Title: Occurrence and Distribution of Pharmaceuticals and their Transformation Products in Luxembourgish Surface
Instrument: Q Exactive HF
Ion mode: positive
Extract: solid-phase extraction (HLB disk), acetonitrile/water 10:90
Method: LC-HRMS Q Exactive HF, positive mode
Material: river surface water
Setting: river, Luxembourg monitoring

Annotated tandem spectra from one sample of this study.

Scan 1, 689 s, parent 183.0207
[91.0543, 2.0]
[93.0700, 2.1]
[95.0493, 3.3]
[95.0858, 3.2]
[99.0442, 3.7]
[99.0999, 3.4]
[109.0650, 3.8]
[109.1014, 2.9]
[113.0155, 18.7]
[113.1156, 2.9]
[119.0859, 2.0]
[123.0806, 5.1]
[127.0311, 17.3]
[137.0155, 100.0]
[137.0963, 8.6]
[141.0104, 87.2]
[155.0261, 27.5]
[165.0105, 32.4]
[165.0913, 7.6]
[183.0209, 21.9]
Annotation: Ion C9H8ClO2+, likely [M+H]+ of C9H7ClO2; structure open.
Annotated peaks: 183.0209 = precursor; 165.0105 = C9H6ClO+ loss of H2O; 155.0261 = C8H8ClO+ loss of CO; 141.0104 = C7H6ClO+ loss of C2H2O; 137.0155 = C8H6Cl+ loss of CH2O2; 127.0311 = C7H8Cl+ loss of C2O2; 113.0155 = C6H6Cl+ loss of C3H2O2

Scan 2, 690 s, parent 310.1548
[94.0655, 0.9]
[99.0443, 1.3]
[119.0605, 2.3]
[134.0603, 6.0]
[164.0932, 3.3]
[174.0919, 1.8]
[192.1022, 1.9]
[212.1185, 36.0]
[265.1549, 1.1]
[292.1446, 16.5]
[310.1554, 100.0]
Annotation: Ion C18H20N3O2+, likely [M+H]+ of C18H19N3O2; structure open. Likely class: Benzene and substituted derivatives.
Annotated peaks: 310.1554 = precursor; 292.1446 = C18H18N3O+ loss of H2O; 212.1185 = C13H14N3+ loss of C5H6O2; 192.1022 = C11H14NO2+; 174.0919 = C11H12NO+; 134.0603 = C8H8NO+; 119.0605 = C7H7N2+
Chance of each structure for C18H19N3O2 [M+H]+: 0.16 CC(=O)CCC(=O)NC(=Nc1ccccc1)Nc1ccccc1 (in silico); 0.84 none of these

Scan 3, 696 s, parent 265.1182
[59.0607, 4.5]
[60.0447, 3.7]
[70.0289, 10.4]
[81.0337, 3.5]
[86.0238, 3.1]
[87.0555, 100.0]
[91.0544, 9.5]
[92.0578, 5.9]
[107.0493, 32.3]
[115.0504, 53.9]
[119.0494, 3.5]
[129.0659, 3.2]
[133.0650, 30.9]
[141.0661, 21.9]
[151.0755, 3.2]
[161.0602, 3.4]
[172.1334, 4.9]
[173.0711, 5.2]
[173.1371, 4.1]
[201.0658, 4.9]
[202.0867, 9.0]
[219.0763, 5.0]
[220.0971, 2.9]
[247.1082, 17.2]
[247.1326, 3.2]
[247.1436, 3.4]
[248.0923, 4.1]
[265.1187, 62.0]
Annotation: Composition C13H17N2O4+; not identified further.
Annotated peaks: 265.1187 = precursor; 248.0923 = C13H14NO4+ loss of NH3; 247.1082 = C13H15N2O3+ loss of H2O; 219.0763 = C11H11N2O3+ loss of C2H6O; 202.0867 = C12H12NO2+ loss of CH5NO2; 201.0658 = C11H9N2O2+ loss of C2H8O2; 173.0711 = C10H9N2O+ loss of C3H8O3; 141.0661 = C6H9N2O2+; 133.0650 = C9H9O+; 115.0504 = C4H7N2O2+; 107.0493 = C7H7O+; 91.0544 = C7H7+; 87.0555 = C3H7N2O+; 70.0289 = C3H4NO+; 59.0607 = C2H7N2+

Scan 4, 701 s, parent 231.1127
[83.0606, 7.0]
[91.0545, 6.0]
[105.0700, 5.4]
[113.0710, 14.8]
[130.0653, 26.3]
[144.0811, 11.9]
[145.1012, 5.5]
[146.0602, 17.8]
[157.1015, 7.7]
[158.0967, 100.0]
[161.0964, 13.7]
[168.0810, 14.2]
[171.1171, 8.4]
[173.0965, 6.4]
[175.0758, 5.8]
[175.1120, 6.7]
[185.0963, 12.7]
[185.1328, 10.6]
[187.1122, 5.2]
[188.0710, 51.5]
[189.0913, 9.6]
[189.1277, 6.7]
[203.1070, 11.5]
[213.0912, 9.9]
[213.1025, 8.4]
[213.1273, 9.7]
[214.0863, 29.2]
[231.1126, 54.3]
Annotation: Level 3: C13H14N2O2 | [M+H]+ | Tetrahydroharman-3-carboxylic acid or isomer | CC1NC(C(=O)O)Cc2c1[nH]c1ccccc21. Class: Alkaloids and derivatives > Harmala alkaloids.
Annotated peaks: 231.1126 = precursor; 214.0863 = C13H12NO2+ loss of NH3; 188.0710 = C11H10NO2+ loss of C2H5N; 168.0810 = C12H10N+ loss of CH5NO2; 158.0967 = C11H12N+ loss of C2H3NO2; 146.0602 = C9H8NO+ loss of C4H7NO; 144.0811 = C10H10N+ loss of C3H5NO2; 130.0653 = C9H8N+

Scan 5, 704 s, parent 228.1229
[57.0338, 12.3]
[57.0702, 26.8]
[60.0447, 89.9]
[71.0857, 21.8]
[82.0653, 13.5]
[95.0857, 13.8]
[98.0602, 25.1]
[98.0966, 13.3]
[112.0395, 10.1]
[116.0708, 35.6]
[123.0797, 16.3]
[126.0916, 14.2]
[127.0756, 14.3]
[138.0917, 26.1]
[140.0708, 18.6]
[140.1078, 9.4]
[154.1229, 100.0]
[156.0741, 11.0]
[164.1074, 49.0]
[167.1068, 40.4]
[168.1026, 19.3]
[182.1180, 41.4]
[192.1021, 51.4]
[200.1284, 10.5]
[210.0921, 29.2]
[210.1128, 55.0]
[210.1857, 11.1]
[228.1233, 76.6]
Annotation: Composition C11H18NO4+; not identified further.
Annotated peaks: 228.1233 = precursor; 210.1128 = C11H16NO3+ loss of H2O; 200.1284 = C10H18NO3+ loss of CO; 192.1021 = C11H14NO2+ loss of 2 H2O; 182.1180 = C10H16NO2+ loss of CH2O2; 168.1026 = C9H14NO2+ loss of C2H4O2; 167.1068 = C10H15O2+ loss of CH3NO2; 164.1074 = C10H14NO+ loss of CH2O2 + H2O; 154.1229 = C9H16NO+ loss of C2H2O3; 140.1078 = C8H14NO+ loss of C3H4O3; 140.0708 = C7H10NO2+ loss of C4H8O2; 138.0917 = C8H12NO+ loss of C3H6O3; 127.0756 = C7H11O2+; 126.0916 = C7H12NO+; 123.0797 = C8H11O+; 116.0708 = C5H10NO2+; 112.0395 = C5H6NO2+; 98.0966 = C6H12N+; 98.0602 = C5H8NO+; 95.0857 = C7H11+; 82.0653 = C5H8N+; 71.0857 = C5H11+; 60.0447 = C2H6NO+; 57.0702 = C4H9+; 57.0338 = C3H5O+

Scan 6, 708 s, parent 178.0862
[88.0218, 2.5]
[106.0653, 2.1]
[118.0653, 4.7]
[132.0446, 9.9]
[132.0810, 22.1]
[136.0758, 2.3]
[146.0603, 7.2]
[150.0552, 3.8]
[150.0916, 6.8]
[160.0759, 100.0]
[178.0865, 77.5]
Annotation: Composition C10H12NO2+; not identified further.
Annotated peaks: 178.0865 = precursor; 160.0759 = C10H10NO+ loss of H2O; 150.0916 = C9H12NO+ loss of CO; 146.0603 = C9H8NO+ loss of CH4O; 132.0810 = C9H10N+ loss of CH2O2; 132.0446 = C8H6NO+ loss of C2H6O; 118.0653 = C8H8N+ loss of C2H4O2

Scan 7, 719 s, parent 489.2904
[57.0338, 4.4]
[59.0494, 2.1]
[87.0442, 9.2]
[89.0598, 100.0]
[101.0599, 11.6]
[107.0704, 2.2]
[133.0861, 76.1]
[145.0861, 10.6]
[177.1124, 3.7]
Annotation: Composition C21H45O12+; not identified further.
Annotated peaks: 145.0861 = C7H13O3+; 133.0861 = C6H13O3+; 101.0599 = C5H9O2+; 89.0598 = C4H9O2+; 87.0442 = C4H7O2+; 57.0338 = C3H5O+

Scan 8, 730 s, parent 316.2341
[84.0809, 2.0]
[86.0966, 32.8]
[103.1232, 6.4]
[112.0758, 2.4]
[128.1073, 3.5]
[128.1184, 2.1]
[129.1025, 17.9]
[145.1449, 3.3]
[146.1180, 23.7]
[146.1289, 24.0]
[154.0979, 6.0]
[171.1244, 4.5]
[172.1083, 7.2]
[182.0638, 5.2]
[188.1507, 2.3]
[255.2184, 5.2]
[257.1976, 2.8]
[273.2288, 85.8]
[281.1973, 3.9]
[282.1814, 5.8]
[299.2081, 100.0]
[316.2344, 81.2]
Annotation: Best ion formula, uncertain: C14H30N5O3+.
Annotated peaks: 316.2344 = precursor; 299.2081 = C14H27N4O3+ loss of NH3; 273.2288 = C13H29N4O2+ loss of HNCO; 255.2184 = C13H27N4O+ loss of CH3NO2; 172.1083 = C7H14N3O2+; 171.1244 = C7H15N4O+; 154.0979 = C7H12N3O+; 146.1289 = C6H16N3O+; 146.1180 = C7H16NO2+; 129.1025 = C6H13N2O+; 103.1232 = C5H15N2+; 86.0966 = C5H12N+

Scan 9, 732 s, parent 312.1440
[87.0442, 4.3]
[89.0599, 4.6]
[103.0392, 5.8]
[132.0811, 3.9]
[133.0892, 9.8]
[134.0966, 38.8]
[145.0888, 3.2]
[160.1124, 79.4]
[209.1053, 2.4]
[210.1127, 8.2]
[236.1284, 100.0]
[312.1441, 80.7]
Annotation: Composition C15H22NO6+; not identified further. Likely class: Benzene and substituted derivatives.
Annotated peaks: 312.1441 = precursor; 236.1284 = C13H18NO3+ loss of C2H4O3; 210.1127 = C11H16NO3+; 160.1124 = C11H14N+; 134.0966 = C9H12N+; 103.0392 = C4H7O3+; 89.0599 = C4H9O2+; 87.0442 = C4H7O2+

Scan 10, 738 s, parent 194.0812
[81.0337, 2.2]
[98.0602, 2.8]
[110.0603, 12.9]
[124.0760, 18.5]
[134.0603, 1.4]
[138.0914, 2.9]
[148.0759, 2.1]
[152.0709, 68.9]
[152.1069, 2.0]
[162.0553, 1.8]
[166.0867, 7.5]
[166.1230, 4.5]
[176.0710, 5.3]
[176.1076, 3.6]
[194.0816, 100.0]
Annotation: Ion C10H12NO3+, likely [M+H]+ of C10H11NO3; structure open.
Annotated peaks: 194.0816 = precursor; 176.0710 = C10H10NO2+ loss of H2O; 166.0867 = C9H12NO2+ loss of CO; 152.0709 = C8H10NO2+ loss of C2H2O; 138.0914 = C8H12NO+ loss of C2O2; 124.0760 = C7H10NO+ loss of C3H2O2; 110.0603 = C6H8NO+ loss of C4H4O2; 98.0602 = C5H8NO+ loss of C5H4O2

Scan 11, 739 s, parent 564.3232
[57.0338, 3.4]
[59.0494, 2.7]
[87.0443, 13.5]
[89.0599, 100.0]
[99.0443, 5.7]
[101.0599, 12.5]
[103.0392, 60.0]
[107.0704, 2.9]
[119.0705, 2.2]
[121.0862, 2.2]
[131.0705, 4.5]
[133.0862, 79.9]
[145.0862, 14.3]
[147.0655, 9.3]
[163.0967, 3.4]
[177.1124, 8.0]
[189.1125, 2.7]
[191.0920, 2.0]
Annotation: Ion C23H50NO14+, likely [M+NH4]+ of C23H46O14; structure open. Likely class: Glycerolipids.
Annotated peaks: 177.1124 = C8H17O4+; 147.0655 = C6H11O4+; 145.0862 = C7H13O3+; 133.0862 = C6H13O3+; 131.0705 = C6H11O3+; 103.0392 = C4H7O3+; 101.0599 = C5H9O2+; 99.0443 = C5H7O2+; 89.0599 = C4H9O2+; 87.0443 = C4H7O2+

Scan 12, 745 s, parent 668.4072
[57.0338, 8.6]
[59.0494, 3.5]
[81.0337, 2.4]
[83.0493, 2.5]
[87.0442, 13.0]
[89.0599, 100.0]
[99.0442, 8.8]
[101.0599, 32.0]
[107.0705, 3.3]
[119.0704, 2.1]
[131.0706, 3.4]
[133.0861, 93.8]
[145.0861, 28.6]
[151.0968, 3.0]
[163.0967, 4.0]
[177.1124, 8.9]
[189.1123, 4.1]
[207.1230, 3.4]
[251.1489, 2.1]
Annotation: Ion C28H62NO16+, likely [M+NH4]+ of C28H58O16; structure open.
Annotated peaks: 189.1123 = C9H17O4+; 177.1124 = C8H17O4+; 145.0861 = C7H13O3+; 133.0861 = C6H13O3+; 101.0599 = C5H9O2+; 99.0442 = C5H7O2+; 89.0599 = C4H9O2+; 87.0442 = C4H7O2+; 57.0338 = C3H5O+

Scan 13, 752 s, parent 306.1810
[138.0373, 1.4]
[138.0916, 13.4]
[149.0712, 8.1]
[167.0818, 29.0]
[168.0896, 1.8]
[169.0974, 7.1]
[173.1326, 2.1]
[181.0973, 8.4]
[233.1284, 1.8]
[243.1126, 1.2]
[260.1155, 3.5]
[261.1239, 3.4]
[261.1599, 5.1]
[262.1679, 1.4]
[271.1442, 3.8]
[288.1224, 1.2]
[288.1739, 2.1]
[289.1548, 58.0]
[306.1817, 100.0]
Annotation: Best ion formula, uncertain: C16H24N3O3+.
Annotated peaks: 306.1817 = precursor; 289.1548 = C16H21N2O3+ loss of NH3; 271.1442 = C16H19N2O2+ loss of H2O + NH3; 261.1599 = C15H21N2O2+ loss of CH3NO; 261.1239 = C14H17N2O3+ loss of C2H7N; 181.0973 = C9H13N2O2+; 169.0974 = C8H13N2O2+; 167.0818 = C8H11N2O2+; 149.0712 = C8H9N2O+; 138.0916 = C8H12NO+

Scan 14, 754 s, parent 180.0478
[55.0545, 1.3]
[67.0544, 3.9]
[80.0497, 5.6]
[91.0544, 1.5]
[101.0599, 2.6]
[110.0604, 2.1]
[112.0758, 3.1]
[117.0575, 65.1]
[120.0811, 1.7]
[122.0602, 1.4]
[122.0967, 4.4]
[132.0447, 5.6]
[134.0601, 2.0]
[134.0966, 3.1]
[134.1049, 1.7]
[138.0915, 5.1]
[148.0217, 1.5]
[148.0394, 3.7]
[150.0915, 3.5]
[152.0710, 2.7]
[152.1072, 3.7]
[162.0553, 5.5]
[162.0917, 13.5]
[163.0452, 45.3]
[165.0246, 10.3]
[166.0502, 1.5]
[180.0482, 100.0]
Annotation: Ion C9H10NOS+, likely [M+H]+ of C9H9NOS; structure open.
Annotated peaks: 180.0482 = precursor; 165.0246 = C8H7NOS+•; 163.0452 = C9H9NS+•; 132.0447 = C8H6NO+ loss of CH4S; 117.0575 = C8H7N+•; 80.0497 = C5H6N+ loss of C4H4OS; 67.0544 = C5H7+

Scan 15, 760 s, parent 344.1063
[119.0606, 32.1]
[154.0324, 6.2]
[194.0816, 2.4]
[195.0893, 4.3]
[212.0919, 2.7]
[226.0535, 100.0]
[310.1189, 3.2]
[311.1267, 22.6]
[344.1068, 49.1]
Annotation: Ion C17H18N3O3S+, likely [M+H]+ of C17H17N3O3S; structure open. Likely class: Benzimidazoles.
Annotated peaks: 344.1068 = precursor; 311.1267 = C17H17N3O3+•; 226.0535 = C10H12NO3S+; 154.0324 = C7H8NOS+; 119.0606 = C7H7N2+
Chance of each structure for C17H17N3O3S [M+H]+: 0.22 Cc1c(OCCC(=O)O)ccnc1CSc1nc2ccccc2[nH]1 (in silico); 0.78 none of these

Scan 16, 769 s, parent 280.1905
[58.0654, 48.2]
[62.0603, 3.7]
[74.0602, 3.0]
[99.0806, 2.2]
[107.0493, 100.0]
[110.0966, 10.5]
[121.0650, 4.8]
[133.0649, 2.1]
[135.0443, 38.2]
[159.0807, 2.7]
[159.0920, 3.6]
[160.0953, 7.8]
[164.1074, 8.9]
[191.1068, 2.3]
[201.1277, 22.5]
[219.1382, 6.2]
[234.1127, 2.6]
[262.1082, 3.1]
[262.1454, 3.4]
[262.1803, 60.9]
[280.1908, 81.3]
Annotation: Ion C16H26NO3+, likely [M+H]+ of C16H25NO3; structure open.
Annotated peaks: 280.1908 = precursor; 262.1803 = C16H24NO2+ loss of H2O; 219.1382 = C14H19O2+ loss of C2H7NO; 201.1277 = C14H17O+ loss of C2H9NO2; 164.1074 = C10H14NO+; 135.0443 = C8H7O2+; 121.0650 = C8H9O+; 110.0966 = C7H12N+; 107.0493 = C7H7O+; 58.0654 = C3H8N+
Chance of each structure for C16H25NO3 [M+H]+: 0.39 C[N+](C)([O-])CC(c1ccc(O)cc1)C1(O)CCCCC1; 0.05 Tramadol N-Oxide, COc1cccc(C2(O)CCCCC2C[N+](C)(C)[O-])c1; 0.56 none of these

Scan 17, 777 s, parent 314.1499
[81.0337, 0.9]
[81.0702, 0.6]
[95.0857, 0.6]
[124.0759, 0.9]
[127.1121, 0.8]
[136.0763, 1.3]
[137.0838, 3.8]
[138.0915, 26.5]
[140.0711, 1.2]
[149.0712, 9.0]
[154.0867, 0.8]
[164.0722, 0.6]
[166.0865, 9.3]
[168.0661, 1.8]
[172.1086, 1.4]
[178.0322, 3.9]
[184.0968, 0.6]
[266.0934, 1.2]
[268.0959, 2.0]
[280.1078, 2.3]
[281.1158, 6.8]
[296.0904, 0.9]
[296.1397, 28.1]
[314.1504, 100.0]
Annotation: Ion C17H20N3O3+, likely [M+H]+ of C17H19N3O3; structure open.
Annotated peaks: 314.1504 = precursor; 296.1397 = C17H18N3O2+ loss of H2O; 281.1158 = C16H15N3O2+•; 280.1078 = C16H14N3O2+ loss of CH6O; 266.0934 = C15H12N3O2+ loss of C2H8O; 172.1086 = C7H14N3O2+; 168.0661 = C8H10NO3+; 166.0865 = C9H12NO2+; 149.0712 = C8H9N2O+; 140.0711 = C7H10NO2+; 138.0915 = C8H12NO+; 137.0838 = C8H11NO+•; 136.0763 = C8H10NO+

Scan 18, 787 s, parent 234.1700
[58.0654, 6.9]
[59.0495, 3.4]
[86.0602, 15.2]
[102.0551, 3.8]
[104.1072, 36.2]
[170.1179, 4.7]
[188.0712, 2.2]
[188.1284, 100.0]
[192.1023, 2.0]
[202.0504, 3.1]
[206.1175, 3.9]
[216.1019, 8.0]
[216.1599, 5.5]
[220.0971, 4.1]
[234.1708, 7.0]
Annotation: Composition C11H24NO4+; not identified further. Likely class: Organooxygen compounds.
Annotated peaks: 234.1708 = precursor; 216.1599 = C11H22NO3+ loss of H2O; 188.1284 = C9H18NO3+ loss of C2H6O; 170.1179 = C9H16NO2+ loss of C2H8O2; 104.1072 = C5H14NO+; 86.0602 = C4H8NO+; 58.0654 = C3H8N+

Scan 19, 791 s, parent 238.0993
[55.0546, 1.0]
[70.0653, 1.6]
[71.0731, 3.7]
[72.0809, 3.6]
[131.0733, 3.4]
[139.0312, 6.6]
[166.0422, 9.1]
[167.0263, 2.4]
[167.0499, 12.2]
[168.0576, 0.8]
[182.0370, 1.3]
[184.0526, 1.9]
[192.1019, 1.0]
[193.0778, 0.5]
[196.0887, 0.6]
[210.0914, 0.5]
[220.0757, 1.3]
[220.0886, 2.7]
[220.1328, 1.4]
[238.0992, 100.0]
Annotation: [M+H-H2O]+, C13H18ClNO2, CC1NC(C)(C)COC1(O)c1cccc(Cl)c1, Radafaxine [level 2].
Annotated peaks: 238.0992 = precursor; 220.0886 = C13H15ClN+ loss of H2O; 193.0778 = C12H14Cl+ loss of CH3NO; 184.0526 = C9H11ClNO+ loss of C4H6; 182.0370 = C9H9ClNO+ loss of C4H8; 168.0576 = C9H11ClN+ loss of C4H6O; 167.0499 = C9H10ClN+•; 167.0263 = C9H8ClO+ loss of C4H9N; 166.0422 = C9H9ClN+ loss of C4H8O; 139.0312 = C8H8Cl+ loss of C5H9NO; 131.0733 = C9H9N+•; 72.0809 = C4H10N+; 70.0653 = C4H8N+; 55.0546 = C4H7+

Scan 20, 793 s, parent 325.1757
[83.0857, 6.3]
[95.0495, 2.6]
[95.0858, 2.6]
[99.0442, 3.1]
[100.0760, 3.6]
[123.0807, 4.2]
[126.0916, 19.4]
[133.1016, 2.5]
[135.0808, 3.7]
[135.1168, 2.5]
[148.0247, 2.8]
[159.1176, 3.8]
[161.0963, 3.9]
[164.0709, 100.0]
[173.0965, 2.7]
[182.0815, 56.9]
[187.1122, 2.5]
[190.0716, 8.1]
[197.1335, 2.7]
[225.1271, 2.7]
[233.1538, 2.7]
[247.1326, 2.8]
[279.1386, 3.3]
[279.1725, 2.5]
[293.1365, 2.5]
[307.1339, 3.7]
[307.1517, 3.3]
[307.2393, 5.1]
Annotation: Composition C16H25N2O5+; not identified further.
Annotated peaks: 190.0716 = C7H12NO5+; 182.0815 = C9H12NO3+; 164.0709 = C9H10NO2+; 126.0916 = C7H12NO+; 123.0807 = C8H11O+; 83.0857 = C6H11+

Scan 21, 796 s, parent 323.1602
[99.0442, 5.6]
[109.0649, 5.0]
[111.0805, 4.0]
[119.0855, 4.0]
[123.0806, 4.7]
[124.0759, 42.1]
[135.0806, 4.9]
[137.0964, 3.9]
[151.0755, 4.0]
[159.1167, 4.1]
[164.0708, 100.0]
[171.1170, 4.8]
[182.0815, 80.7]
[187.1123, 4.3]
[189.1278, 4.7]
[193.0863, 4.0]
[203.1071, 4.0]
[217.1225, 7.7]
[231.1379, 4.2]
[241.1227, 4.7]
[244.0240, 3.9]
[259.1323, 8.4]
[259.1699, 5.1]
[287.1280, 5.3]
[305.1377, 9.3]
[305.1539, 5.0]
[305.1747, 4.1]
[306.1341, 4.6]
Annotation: Best ion formula, uncertain: C16H23N2O5+.
Annotated peaks: 306.1341 = C16H20NO5+ loss of NH3; 231.1379 = C15H19O2+ loss of CH4N2O3; 217.1225 = C14H17O2+; 203.1071 = C13H15O2+; 189.1278 = C13H17O+; 187.1123 = C13H15O+; 182.0815 = C9H12NO3+; 171.1170 = C13H15+; 164.0708 = C9H10NO2+; 159.1167 = C12H15+; 151.0755 = C9H11O2+; 135.0806 = C9H11O+; 124.0759 = C7H10NO+; 123.0806 = C8H11O+; 119.0855 = C9H11+; 111.0805 = C7H11O+; 109.0649 = C7H9O+; 99.0442 = C5H7O2+

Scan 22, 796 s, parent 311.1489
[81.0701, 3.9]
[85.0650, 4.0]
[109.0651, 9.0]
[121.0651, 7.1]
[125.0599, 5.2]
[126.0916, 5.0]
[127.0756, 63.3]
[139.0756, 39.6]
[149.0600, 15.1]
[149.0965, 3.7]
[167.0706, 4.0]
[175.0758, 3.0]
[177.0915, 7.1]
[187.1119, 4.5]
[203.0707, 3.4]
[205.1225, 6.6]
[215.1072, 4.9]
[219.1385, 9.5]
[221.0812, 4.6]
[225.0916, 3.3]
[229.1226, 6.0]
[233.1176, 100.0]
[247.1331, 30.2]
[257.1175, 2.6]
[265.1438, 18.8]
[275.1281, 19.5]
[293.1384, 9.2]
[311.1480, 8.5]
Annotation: Ion C16H23O6+, likely [M+H]+ of C16H22O6; structure open.
Annotated peaks: 311.1480 = precursor; 293.1384 = C16H21O5+ loss of H2O; 275.1281 = C16H19O4+ loss of 2 H2O; 265.1438 = C15H21O4+ loss of CH2O2; 247.1331 = C15H19O3+ loss of CH2O2 + H2O; 233.1176 = C14H17O3+ loss of C2H6O3; 229.1226 = C15H17O2+ loss of CH6O4; 221.0812 = C12H13O4+ loss of C4H10O2; 219.1385 = C14H19O2+ loss of C2H4O4; 215.1072 = C14H15O2+ loss of C2H8O4; 205.1225 = C13H17O2+; 187.1119 = C13H15O+; 177.0915 = C11H13O2+; 149.0600 = C9H9O2+; 139.0756 = C8H11O2+; 127.0756 = C7H11O2+; 125.0599 = C7H9O2+; 121.0651 = C8H9O+; 109.0651 = C7H9O+
